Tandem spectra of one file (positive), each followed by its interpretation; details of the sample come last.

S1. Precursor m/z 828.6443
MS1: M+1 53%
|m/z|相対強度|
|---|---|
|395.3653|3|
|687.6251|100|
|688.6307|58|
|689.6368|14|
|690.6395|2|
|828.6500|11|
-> PE 42:2, C47H90NO8P, [M+H]+; phosphatidylethanolamine by its class-specific fragments. Retention 6.1 min. CE 20.

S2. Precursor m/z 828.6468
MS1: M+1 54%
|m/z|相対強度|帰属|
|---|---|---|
|133.1049|2||
|395.3549|5|C25H47O3+|
|397.3817|4||
|397.4012|3||
|687.6267|100||
|688.6254|48|C44H82NO4+|
|689.6414|11||
-> phosphatidylethanolamine; PE 42:2; C47H90NO8P; [M+H]+. Retention 6.1 min. CE 20.

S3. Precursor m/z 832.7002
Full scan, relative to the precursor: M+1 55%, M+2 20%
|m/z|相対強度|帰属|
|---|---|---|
|109.1020|3|C8H13+|
|127.0411|3||
|135.1176|5||
|147.1187|7||
|149.1334|3|C11H17+|
|161.1337|7|C12H17+|
|175.1481|3|C13H19+|
|189.1638|3|C14H21+|
|203.1797|4|C15H23+|
|215.1797|2|C16H23+|
|217.1956|2||
|229.1938|2||
|239.2393|3|C16H31O+|
|243.2105|4|C18H27+|
|257.2275|4|C19H29+|
|261.2592|3|C19H33+|
|287.2749|2|C21H35+|
|383.2729|2|C29H35+|
|397.3820|100|C29H49+|
|398.3871|31||
|399.3877|3||
|401.2906|9|C22H41O6+|
|402.2921|2||
-> Neutral formula C51H90O7 ([M+NH4]+); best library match Sitoindoside I, SMILES CCCCCCCCCCCCCCCC(=O)OCC1OC(OC2CCC3(C)C(=CCC4C3CCC3(C)C(C(C)CCC(CC)C(C)C)CCC43)C2)C(O)C(O)C1O. Chain isomers are possible. (Steroids and steroid derivatives). Retention 6.2 min. CE 20.

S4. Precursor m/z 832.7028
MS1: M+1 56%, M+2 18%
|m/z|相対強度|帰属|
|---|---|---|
|109.1020|2|C8H13+|
|127.0399|3|C6H7O3+|
|135.1183|5||
|147.1182|6|C11H15+|
|149.1332|3|C11H17+|
|161.1329|7|C12H17+|
|175.1484|4|C13H19+|
|189.1660|3||
|203.1806|4|C15H23+|
|215.1793|3|C16H23+|
|239.2392|3|C16H31O+|
|243.2108|5|C18H27+|
|257.2285|4|C19H29+|
|275.2675|3||
|287.2717|2||
|383.2791|4|C22H39O5+|
|397.3828|100|C29H49+|
|398.3864|34||
|399.3898|4||
|401.2914|10|C22H41O6+|
|402.2945|3||
-> Neutral formula C51H90O7 ([M+NH4]+); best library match Sitoindoside I, SMILES CCCCCCCCCCCCCCCC(=O)OCC1OC(OC2CCC3(C)C(=CCC4C3CCC3(C)C(C(C)CCC(CC)C(C)C)CCC43)C2)C(O)C(O)C1O. The spectrum does not place double bonds or branches. Class: Lipids and lipid-like molecules / Steroids and steroid derivatives. Retention 6.2 min. CE 20.

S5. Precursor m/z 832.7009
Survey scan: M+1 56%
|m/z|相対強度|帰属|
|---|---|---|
|121.1029|2||
|127.0398|2|C6H7O3+|
|135.1186|4||
|147.1173|8|C11H15+|
|149.1336|4|C11H17+|
|161.1319|7||
|175.1479|5|C13H19+|
|189.1645|3|C14H21+|
|203.1780|4||
|215.1788|2||
|217.1942|2||
|239.2342|3||
|243.2127|3|C18H27+|
|257.2268|3|C19H29+|
|261.2596|2|C19H33+|
|383.2813|3|C22H39O5+|
|397.3817|100|C29H49+|
|398.3846|38||
|399.3882|3||
|401.2889|9|C22H41O6+|
|402.2924|2||
-> [M+NH4]+, C51H90O7, CCCCCCCCCCCCCCCC(=O)OCC1OC(OC2CCC3(C)C(=CCC4C3CCC3(C)C(C(C)CCC(CC)C(C)C)CCC43)C2)C(O)C(O)C1O, Sitoindoside I [level 2] Chain isomers are possible. Class: Steroids and steroid derivatives. Retention 6.3 min. CE 20.

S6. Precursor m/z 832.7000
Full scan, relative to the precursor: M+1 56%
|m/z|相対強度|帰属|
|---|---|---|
|135.1162|5||
|147.1184|5|C11H15+|
|149.1336|4|C11H17+|
|161.1338|9|C12H17+|
|175.1480|5|C13H19+|
|189.1658|3|C14H21+|
|203.1777|4||
|239.2411|3||
|257.2250|4||
|287.2807|2||
|341.3316|2||
|383.2812|4|C22H39O5+|
|397.3094|2||
|397.3819|100|C29H49+|
|398.3841|35||
|399.3927|5||
|401.2891|9|C22H41O6+|
-> Neutral formula C51H90O7 ([M+NH4]+); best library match Sitoindoside I, SMILES CCCCCCCCCCCCCCCC(=O)OCC1OC(OC2CCC3(C)C(=CCC4C3CCC3(C)C(C(C)CCC(CC)C(C)C)CCC43)C2)C(O)C(O)C1O. Chain isomers are possible. Class: Lipids and lipid-like molecules / Steroids and steroid derivatives. Retention 6.3 min. CE 20.

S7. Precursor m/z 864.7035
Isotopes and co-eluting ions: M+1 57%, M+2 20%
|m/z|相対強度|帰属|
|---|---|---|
|121.1042|14||
|135.1166|26||
|142.0733|12||
|149.1331|16|C11H17+|
|163.1536|41||
|213.1523|23|C15H19N+•|
|217.1939|12||
|233.1887|16||
|234.1998|10||
|261.2201|17||
|472.3885|12||
|567.4059|14|C36H55O5+|
|567.4398|60|C37H59O4+|
|567.8060|11||
|568.4464|30||
|569.4559|100|C37H61O4+|
|569.4984|10||
|570.4545|57|C36H60NO4+|
|570.4843|17||
|571.4567|15||
|595.4567|16||
|597.4851|96||
|598.4972|29|C39H66O4+•|
|847.6564|10||
|847.6907|12||
|847.7304|12||
|848.6810|23|C54H90NO6+|
|864.6983|62||
-> Level 4: C55H94NO6+. Retention 7.2 min. CE 20.

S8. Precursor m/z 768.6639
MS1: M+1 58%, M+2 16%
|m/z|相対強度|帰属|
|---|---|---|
|107.0865|6|C8H11+|
|109.1029|17||
|110.1046|4||
|121.1020|16||
|123.1181|17|C9H15+|
|133.0966|5||
|133.1057|5||
|135.1171|14||
|137.1289|5||
|137.1359|8||
|147.1186|7|C11H15+|
|149.1329|26|C11H17+|
|151.0756|100|C9H11O2+|
|152.0785|9||
|161.1330|7|C12H17+|
|163.1474|15||
|175.1470|4||
|177.1630|14||
|189.1641|8|C14H21+|
|191.1064|48|C12H15O2+|
|191.1831|8||
|192.1138|6||
|203.1814|10|C15H23+|
|205.1211|21||
|217.1969|5|C16H25+|
|219.1484|5||
|397.3041|4||
|751.6304|8||
-> Likely formula C53H82O2 ([M+NH4]+, ion C53H86NO2+). Likely class: Prenol lipids. Estimated probability 0.91. Retention 7.2 min. CE 20.
Chance of each structure for C53H82O2 [M+NH4]+: plastochromanol 8, CC(C)=CCCC(C)=CCCC(C)=CCCC(C)=CCCC(C)=CCCC(C)=CCCC(C)=CCCC(C)=CCCC1(C)CCc2cc(O)c(C)c(C)c2O1 29%; plastoquinol-9, CC(C)=CCCC(C)=CCCC(C)=CCCC(C)=CCCC(C)=CCCC(C)=CCCC(C)=CCCC(C)=CCCC(C)=CCc1cc(O)c(C)c(C)c1O 12%; not listed 59%

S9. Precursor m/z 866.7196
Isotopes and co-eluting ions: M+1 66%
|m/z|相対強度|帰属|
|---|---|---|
|109.0981|11||
|123.1197|11||
|125.0981|10||
|131.0879|10||
|135.1174|32||
|158.1001|10||
|184.0702|12||
|252.1087|15||
|261.2144|12||
|275.2345|13||
|276.2002|13||
|312.0895|12||
|567.4666|20|C34H63O6+|
|569.4663|100||
|570.4645|35|C37H62O4+•|
|571.4490|36||
|571.4799|79||
|572.4730|24|C36H62NO4+|
|573.5106|19|C34H69O6+|
|595.4709|51|C39H63O4+|
|596.4691|31|C38H62NO4+|
|597.4323|12||
|599.4887|17||
|599.5140|28||
|600.5039|15|C38H66NO4+|
|849.6979|34|C55H93O6+|
|850.6929|12|C54H92NO6+|
|866.7156|54||
-> The ion is best explained as C55H96NO6+. Retention 7.4 min. CE 20.

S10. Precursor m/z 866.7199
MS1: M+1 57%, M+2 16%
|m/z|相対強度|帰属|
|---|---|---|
|112.1064|26||
|121.1024|77||
|132.0896|10||
|135.1171|14||
|173.1388|21||
|261.2227|35|C18H29O+|
|263.2338|13||
|337.2570|17||
|337.2820|15||
|569.4642|100||
|570.4520|30|C36H60NO4+|
|571.4197|12||
|571.4539|64||
|571.4811|84||
|572.4640|61||
|573.4828|11||
|574.5079|10|C33H68NO6+|
|595.4603|40|C38H61NO4+•|
|595.4858|16|C35H65NO6+•|
|596.5852|15||
|597.4774|23|C38H63NO4+•|
|597.5075|16|C36H69O6+|
|599.4927|51|C38H65NO4+•|
|831.6714|10||
|849.6707|13||
|849.7150|16||
|850.7292|11||
|866.7241|83|precursor|
-> Ion formula C55H96NO6+; adduct and structure open. Likely class: Glycerolipids. Estimated probability 0.92. Retention 7.4 min. CE 20.

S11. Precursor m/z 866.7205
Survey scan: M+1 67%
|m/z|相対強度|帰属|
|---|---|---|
|121.1009|31||
|123.1163|22|C9H15+|
|135.1194|16||
|147.0760|10||
|233.1906|18|C16H25O+|
|245.2351|10||
|261.2025|12||
|261.2242|17|C18H29O+|
|317.2491|12|C21H33O2+|
|339.2674|30|C24H35O+|
|501.3922|13||
|521.3898|18|C34H51NO3+•|
|523.4483|12||
|569.4435|39|C36H59NO4+•|
|569.4644|77||
|570.4540|18|C36H60NO4+|
|571.4742|100|C37H63O4+|
|572.4661|26|C36H62NO4+|
|572.4916|10|C33H66NO6+|
|595.4713|78|C39H63O4+|
|596.4803|14|C39H64O4+•|
|597.4905|31|C39H65O4+|
|599.5040|56|C39H67O4+|
|600.5110|14|C39H68O4+•|
|729.5367|13||
|849.7012|19|C55H93O6+|
|850.6885|35||
|866.7222|43|precursor|
-> Ion formula C55H96NO6+; adduct and structure open. Likely class: Glycerolipids. Estimated probability 0.94. Retention 7.4 min. CE 20.

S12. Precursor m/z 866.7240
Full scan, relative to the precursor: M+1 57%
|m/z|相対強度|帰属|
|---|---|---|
|119.0852|8|C9H11+|
|121.0998|12||
|135.1140|9||
|135.1219|8||
|245.2232|8||
|261.2166|18||
|363.2702|8|C26H35O+|
|493.3715|17|C33H49O3+|
|567.4313|12|C36H57NO4+•|
|569.4443|53|C36H59NO4+•|
|569.4690|39||
|570.4312|23|C36H58O5+•|
|571.4753|100|C37H63O4+|
|572.4446|10||
|572.4821|11|C37H64O4+•|
|595.4665|29||
|597.4843|7||
|598.4904|9||
|599.4695|28|C38H63O5+|
|599.5049|44|C39H67O4+|
|600.4932|10||
|600.5195|11|C35H70NO6+|
|733.5298|10||
|849.6691|19||
|850.2813|12||
|850.6639|14||
|850.7026|14|C55H94O6+•|
|866.7311|31|precursor|
-> Ion formula C55H96NO6+; adduct and structure open. Likely class: Glycerolipids. Estimated probability 0.92. Retention 7.4 min. CE 20.

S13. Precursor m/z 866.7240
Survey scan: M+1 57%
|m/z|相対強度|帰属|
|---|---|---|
|105.0690|8||
|121.1035|15||
|127.1129|12|C8H15O+|
|135.1196|12||
|138.0402|11||
|215.1654|12|C12H23O3+|
|215.1777|14||
|261.2173|9||
|317.2505|9|C21H33O2+|
|337.2713|10||
|567.4501|15|C33H61NO6+•|
|569.4423|59|C36H59NO4+•|
|569.4767|14|C34H65O6+|
|570.4479|46||
|571.4723|100|C37H63O4+|
|572.4683|27|C36H62NO4+|
|573.4729|30||
|595.4711|40|C39H63O4+|
|596.4672|31|C38H62NO4+|
|597.4583|23||
|597.5056|12||
|598.5134|18||
|599.4905|80|C38H65NO4+•|
|600.5071|26||
|834.7621|10||
|849.6841|30||
|850.7114|13|C55H94O6+•|
|866.7242|48|precursor|
-> Ion formula C55H96NO6+; adduct and structure open. Likely class: Glycerolipids. Estimated probability 0.92. Retention 7.4 min. CE 20.

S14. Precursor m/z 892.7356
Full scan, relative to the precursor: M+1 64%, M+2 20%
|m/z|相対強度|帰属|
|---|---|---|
|107.0847|3||
|109.1011|5|C8H13+|
|119.0868|4||
|121.1030|9||
|123.1150|3||
|133.1066|4||
|135.1196|8||
|147.1177|3||
|161.1315|4||
|243.2099|4||
|259.2107|3||
|261.2107|3||
|261.2237|9|C18H29O+|
|262.2198|3||
|263.2375|4|C18H31O+|
|317.2467|5|C21H33O2+|
|337.2760|3||
|595.4684|48||
|596.4175|5||
|596.4760|21||
|597.4860|100|C39H65O4+|
|598.4849|45|C38H64NO4+|
|599.4992|11||
|600.4794|6||
|875.7080|13||
|876.7219|10|C57H96O6+•|
|877.7150|5||
|892.7335|38|precursor|
-> Ion formula C57H98NO6+; adduct and structure open. Likely class: Glycerolipids. Estimated probability 0.99. Retention 7.5 min. CE 20.

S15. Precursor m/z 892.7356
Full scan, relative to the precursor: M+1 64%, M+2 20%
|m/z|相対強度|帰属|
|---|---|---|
|109.1032|5||
|121.1036|9||
|133.0953|4||
|135.1153|5||
|147.1177|4|C11H15+|
|149.1338|4|C11H17+|
|161.1354|5||
|163.1476|5||
|175.1464|3||
|215.1705|3||
|243.2183|2||
|261.2105|4||
|261.2209|12|C18H29O+|
|263.2348|2||
|317.2468|6|C21H33O2+|
|335.2457|3||
|335.2646|3||
|337.2583|6|C17H37O6+|
|595.4714|51|C39H63O4+|
|596.4736|18||
|597.4064|3||
|597.4868|100|C39H65O4+|
|598.4934|34||
|599.4910|9||
|600.5020|3||
|875.7191|11|C57H95O6+|
|876.7078|10|C56H94NO6+|
|892.7336|33|precursor|
-> Level 3: TG 54:8 | C57H94O6 | [M+NH4]+. Retention 7.5 min. CE 20.

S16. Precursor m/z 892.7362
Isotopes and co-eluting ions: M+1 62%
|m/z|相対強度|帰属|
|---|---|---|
|107.0875|3||
|109.1006|3||
|119.0849|3||
|121.1038|8||
|133.0994|4||
|135.1178|5||
|145.1012|3||
|147.1166|3||
|149.1320|4|C11H17+|
|161.1347|4||
|175.1476|3||
|243.2081|4||
|259.2087|4||
|261.2229|12|C18H29O+|
|263.2384|3||
|317.2371|4||
|317.2492|4||
|335.2556|4||
|337.2719|3||
|595.4716|50|C39H63O4+|
|596.4778|22||
|597.4869|100|C39H65O4+|
|598.4907|42||
|599.4982|10||
|875.7151|21|C57H95O6+|
|876.7125|14|C56H94NO6+|
|877.7123|5||
|892.7396|56|precursor|
-> [M+NH4]+ of TG 54:8, C57H94O6 (rule-based lipid annotation). Retention 7.5 min. CE 20.

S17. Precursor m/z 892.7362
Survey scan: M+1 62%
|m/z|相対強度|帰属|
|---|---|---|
|107.0867|2||
|109.1043|4||
|121.1038|7||
|123.1186|4||
|133.1009|4|C10H13+|
|135.1191|8||
|145.1022|3||
|147.1179|5|C11H15+|
|149.1309|5||
|159.1193|3||
|161.1361|4||
|163.1506|3||
|173.1354|2||
|259.2069|4||
|261.2218|13|C18H29O+|
|263.2359|6||
|317.2454|6||
|337.2762|3||
|595.4708|47|C39H63O4+|
|596.4752|22||
|597.4016|3||
|597.4866|100|C39H65O4+|
|598.4882|47||
|599.4800|5||
|599.5042|9|C39H67O4+|
|875.7111|19|C57H95O6+|
|876.7186|11|C57H96O6+•|
|892.7351|40|precursor|
-> Ion formula C57H98NO6+; adduct and structure open. Likely class: Glycerolipids. Estimated probability 0.99. Retention 7.5 min. CE 20.

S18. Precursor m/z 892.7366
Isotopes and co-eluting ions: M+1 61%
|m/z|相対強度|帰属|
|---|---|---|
|107.0855|4||
|109.1027|4|C8H13+|
|119.0847|3||
|121.1042|6||
|123.1179|3||
|133.1039|3||
|135.1178|6||
|147.1178|3||
|149.1328|3||
|159.1161|4||
|161.1330|4|C12H17+|
|163.1466|3||
|175.1479|3||
|261.2229|14|C18H29O+|
|263.2381|3||
|317.2459|6||
|335.2616|4||
|337.2713|3||
|595.4714|49|C39H63O4+|
|596.4739|19||
|597.4879|100|C39H65O4+|
|598.4908|45||
|599.4968|12||
|857.7095|3||
|875.7142|18|C57H95O6+|
|876.7092|12|C56H94NO6+|
|877.7195|4||
|892.7374|36|precursor|
-> triacylglycerol; TG 54:8; C57H94O6; [M+NH4]+. Retention 7.5 min. CE 20.

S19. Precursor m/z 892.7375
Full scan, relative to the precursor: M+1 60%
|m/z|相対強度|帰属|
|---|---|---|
|107.0871|3||
|109.1032|6||
|119.0860|4||
|121.1031|6||
|133.1044|3||
|135.1162|4||
|145.1001|3||
|147.1188|4||
|149.1322|4||
|161.1351|3||
|173.1398|3||
|175.1501|3||
|259.2072|5|C18H27O+|
|261.2227|10|C18H29O+|
|263.2328|4||
|317.2443|4||
|335.2569|3||
|595.4695|43||
|596.4722|20||
|597.4866|100|C39H65O4+|
|598.4923|40||
|599.4671|3||
|599.5013|10||
|857.7083|3||
|858.7027|2||
|875.7126|18|C57H95O6+|
|876.7150|12|C56H94NO6+|
|892.7350|35|precursor|
-> Ion formula C57H98NO6+; adduct and structure open. Likely class: Glycerolipids. Estimated probability 0.99. Retention 7.5 min. CE 20.

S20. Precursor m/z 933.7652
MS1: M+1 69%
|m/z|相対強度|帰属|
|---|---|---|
|221.1831|57||
|262.1699|77|C15H22N2O2+•|
|327.0864|63|C18H15O6+|
|400.3334|86||
|415.3706|57|C27H47N2O+|
|443.3503|51|C24H47N2O5+|
|526.0365|71||
|541.2281|63||
|563.2872|86||
|575.5242|74||
|595.4672|100|C34H63N2O6+|
|601.7144|83||
-> Ion formula C59H101N2O6+; adduct and structure open. This ion alone may not settle the call. Estimated probability 0.97. Retention 7.6 min. CE 20.

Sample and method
Listed for the study as a whole: Arabidopsis thaliana, Oryza sativa, Solanum melongena, blank sample
MS platform: Waters XEVO-G2QTOF
Project: A lipidome atlas in MS-DIAL 4 (Plants study)
